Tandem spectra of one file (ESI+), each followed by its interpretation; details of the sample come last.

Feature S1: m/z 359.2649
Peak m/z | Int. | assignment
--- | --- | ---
56.0499 | 2 | 
61.0109 | 2 | 
70.0652 | 13 | C4H8N+
72.0443 | 11 | C3H6NO+
72.0807 | 15 | C4H10N+
84.0807 | 100 | C5H10N+
85.0648 | 3 | 
86.0964 | 9 | C5H12N+
88.0215 | 10 | 
99.0551 | 4 | C4H7N2O+
101.1074 | 4 | 
110.0713 | 2 | 
113.0598 | 2 | 
114.0373 | 3 | 
124.0760 | 2 | 
129.1022 | 69 | C6H13N2O+
132.0477 | 8 | 
138.1279 | 3 | 
142.0862 | 7 | C7H12NO2+
159.0585 | 5 | 
183.1492 | 6 | C10H19N2O+
184.0970 | 3 | 
215.1390 | 4 | C10H19N2O3+
228.1704 | 6 | C11H22N3O2+
231.1707 | 3 | 
243.1164 | 3 | 
261.1265 | 48 | 
359.2647 | 33 | C17H35N4O4+ precursor
Annotation?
Likely formula C17H34N4O4 ([M+H]+, ion C17H35N4O4+). (p = 0.99). It comes off at 2.9 min.
Possible structures for C17H34N4O4 [M+H]+ (probability): Lys-Val-Leu, CC(C)CC(NC(=O)C(NC(=O)C(N)CCCCN)C(C)C)C(=O)O, p=0.08 | Lys-Val-Ile, CCC(C)C(NC(=O)C(NC(=O)C(N)CCCCN)C(C)C)C(=O)O, p=0.05 | none of these, p=0.87

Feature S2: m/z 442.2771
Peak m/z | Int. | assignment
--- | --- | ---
60.0558 | 3 | 
70.0651 | 100 | C4H8N+
72.0807 | 6 | C4H10N+
84.0806 | 2 | 
86.0963 | 22 | C5H12N+
110.0713 | 5 | C5H8N3+
112.0868 | 5 | C5H10N3+
115.0865 | 8 | C5H11N2O+
116.0707 | 6 | C5H10NO2+
140.0817 | 9 | C6H10N3O+
143.1179 | 12 | C7H15N2O+
158.0923 | 7 | C6H12N3O2+
175.1188 | 9 | C6H15N4O2+
212.1387 | 2 | 
255.1449 | 13 | C11H19N4O3+
272.1718 | 4 | 
356.1622 | 2 | 
442.2768 | 70 | C19H36N7O5+ precursor
What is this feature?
Likely formula C19H35N7O5 ([M+H]+, ion C19H36N7O5+). Class: Polypeptides. (p = 0.99). It comes off at 3.0 min.

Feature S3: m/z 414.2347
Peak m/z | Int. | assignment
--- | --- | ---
70.0651 | 100 | C4H8N+
72.0807 | 19 | C4H10N+
84.0807 | 5 | C5H10N+
110.0713 | 3 | 
127.0864 | 3 | 
129.1022 | 3 | 
141.1021 | 40 | C7H13N2O+
143.1178 | 7 | C7H15N2O+
169.0970 | 50 | C8H13N2O2+
171.1131 | 7 | C8H15N2O2+
173.0919 | 9 | C7H13N2O3+
175.1074 | 2 | 
187.1075 | 3 | 
240.1339 | 21 | C11H18N3O3+
246.1442 | 2 | 
268.1655 | 3 | 
311.2070 | 11 | C15H27N4O3+
339.2025 | 15 | C16H27N4O4+
343.1964 | 6 | C15H27N4O5+
414.2320 | 20 | C18H32N5O6+ precursor
Best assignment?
Likely formula C18H31N5O6 ([M+H]+, ion C18H32N5O6+). Class: Polypeptides. (p = 0.97). It comes off at 3.1 min.
Possible structures for C18H31N5O6 [M+H]+ (probability): CC(N)C(=O)N1CCCC1C(=O)NC(C)C(=O)NC(C(=O)NCC(=O)O)C(C)C (in silico), p=0.17 | none of these, p=0.83

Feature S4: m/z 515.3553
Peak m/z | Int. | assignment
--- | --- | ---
55.0545 | 7 | C4H7+
60.0446 | 3 | 
70.0651 | 18 | C4H8N+
72.0807 | 100 | C4H10N+
84.0442 | 3 | 
84.0807 | 36 | C5H10N+
86.0963 | 8 | C5H12N+
110.0711 | 3 | 
127.0869 | 3 | 
129.1022 | 26 | C6H13N2O+
130.0862 | 15 | C6H12NO2+
143.1178 | 35 | C7H15N2O+
147.1127 | 16 | C6H15N2O2+
155.0815 | 2 | 
171.1126 | 30 | C8H15N2O2+
171.1486 | 9 | C9H19N2O+
225.1594 | 4 | 
246.1809 | 11 | C11H24N3O3+
270.1810 | 14 | C13H24N3O3+
345.2495 | 4 | 
369.2481 | 3 | 
515.3565 | 66 | C24H47N6O6+ precursor
What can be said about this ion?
Likely formula C24H46N6O6 ([M+H]+, ion C24H47N6O6+). Class: Polypeptides. (p = 1.00). It comes off at 3.1 min.
Possible structures for C24H46N6O6 [M+H]+ (probability): CC(N)C(=O)NC(C(=O)NC(C(=O)NC(C(=O)NC(CCCCN)C(=O)O)C(C)C)C(C)C)C(C)C (in silico), p=0.18 | none of these, p=0.82

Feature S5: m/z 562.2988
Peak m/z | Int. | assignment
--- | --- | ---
70.0286 | 2 | 
70.0651 | 91 | C4H8N+
72.0808 | 6 | C4H10N+
84.0442 | 4 | C4H6NO+
84.0807 | 37 | C5H10N+
86.0965 | 9 | C5H12N+
87.0551 | 3 | 
91.0627 | 3 | 
91.0679 | 3 | 
101.1071 | 4 | 
102.0548 | 3 | 
110.0712 | 3 | 
116.0704 | 4 | C5H10NO2+
120.0808 | 42 | C8H10N+
127.0866 | 22 | C6H11N2O+
129.1022 | 21 | C6H13N2O+
130.0651 | 16 | C9H8N+
130.0864 | 11 | C6H12NO2+
147.1127 | 14 | C6H15N2O2+
155.0815 | 10 | C7H11N2O2+
172.0759 | 7 | C11H10NO+
175.0868 | 12 | C10H11N2O+
203.0813 | 4 | C11H11N2O2+
215.0813 | 3 | 
217.0972 | 7 | C12H13N2O2+
226.1543 | 8 | C11H20N3O2+
234.1250 | 6 | 
244.1654 | 18 | C11H22N3O3+
245.0924 | 12 | C13H13N2O3+
260.1022 | 7 | C13H14N3O3+
262.1183 | 3 | 
283.1761 | 2 | 
301.1870 | 16 | C13H25N4O4+
448.2560 | 3 | 
545.2707 | 9 | C26H37N6O7+
562.2975 | 100 | C26H40N7O7+ precursor
What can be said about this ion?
Likely formula C26H39N7O7 ([M+H]+, ion C26H40N7O7+). Class: Polypeptides. (p = 0.92). It comes off at 3.1 min.
Possible structures for C26H39N7O7 [M+H]+ (probability): NCCCCC(NC(=O)C1CCCN1C(=O)CNC(=O)C(Cc1ccccc1)NC(=O)C(N)CC(N)=O)C(=O)O (in silico), p=0.23 | none of these, p=0.77

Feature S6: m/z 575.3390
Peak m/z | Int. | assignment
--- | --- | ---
56.0498 | 4 | 
70.0652 | 4 | C4H8N+
72.0807 | 6 | C4H10N+
84.0444 | 8 | C4H6NO+
84.0807 | 100 | C5H10N+
86.0964 | 20 | C5H12N+
98.0599 | 6 | C5H8NO+
101.1072 | 4 | C5H13N2+
116.0707 | 5 | C5H10NO2+
129.1022 | 30 | C6H13N2O+
155.1175 | 4 | 
157.1338 | 3 | 
185.1282 | 2 | 
197.1652 | 2 | 
205.0974 | 3 | 
211.1438 | 3 | 
227.1392 | 2 | 
229.1545 | 4 | C11H21N2O3+
254.1497 | 8 | C12H20N3O3+
385.2451 | 3 | 
456.2805 | 5 | C21H38N5O6+
575.3403 | 45 | C25H47N6O9+ precursor
Which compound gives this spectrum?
Likely formula C25H46N6O9 ([M+H]+, ion C25H47N6O9+). Class: Carboxylic acids and derivatives. (p = 0.92). It comes off at 3.1 min.

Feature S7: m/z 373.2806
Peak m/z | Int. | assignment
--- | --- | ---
56.0497 | 2 | 
70.0651 | 8 | C4H8N+
72.0807 | 9 | C4H10N+
84.0807 | 83 | C5H10N+
85.0646 | 2 | 
86.0964 | 4 | C5H12N+
98.0963 | 82 | C6H12N+
112.1122 | 2 | 
115.1229 | 11 | C6H15N2+
138.1277 | 5 | C9H16N+
143.1178 | 15 | C7H15N2O+
183.1492 | 13 | C10H19N2O+
214.1910 | 4 | C11H24N3O+
225.1586 | 2 | 
242.1861 | 7 | C12H24N3O2+
260.1966 | 5 | C12H26N3O3+
373.2802 | 100 | C18H37N4O4+ precursor
Annotation?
Likely formula C18H36N4O4 ([M+H]+, ion C18H37N4O4+). (p = 0.98). It comes off at 3.1 min.

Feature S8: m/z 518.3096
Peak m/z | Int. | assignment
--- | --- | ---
55.0545 | 2 | 
60.0558 | 3 | 
70.0651 | 100 | C4H8N+
71.0685 | 3 | 
72.0807 | 23 | C4H10N+
83.0603 | 2 | 
84.0444 | 4 | 
84.0807 | 5 | C5H10N+
86.0962 | 6 | C5H12N+
102.0550 | 2 | 
110.0712 | 21 | C5H8N3+
112.0869 | 8 | C5H10N3+
115.0867 | 6 | C5H11N2O+
116.0704 | 5 | C5H10NO2+
120.0807 | 47 | C8H10N+
129.1023 | 4 | 
140.0818 | 9 | C6H10N3O+
158.0923 | 7 | C6H12N3O2+
171.1129 | 2 | 
175.1189 | 11 | C6H15N4O2+
211.1556 | 5 | C10H19N4O+
215.1390 | 9 | C10H19N2O3+
219.1488 | 6 | C13H19N2O+
255.1448 | 10 | C11H19N4O3+
272.1710 | 5 | C11H22N5O3+
518.3091 | 71 | C25H40N7O5+ precursor
Which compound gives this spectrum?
Composition C25H40N7O5+; not identified further. Class: Polypeptides. (p = 0.92). It comes off at 3.2 min.

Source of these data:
Organism or sample type: Mus musculus
Acquired on: Q Exactive
Sample: genotype: Baat knockout; extract: 70% methanol; material: feces
Title: BAAT knockout mouse metabolome
Keywords: Mouse, bile acid, BAAT
MassIVE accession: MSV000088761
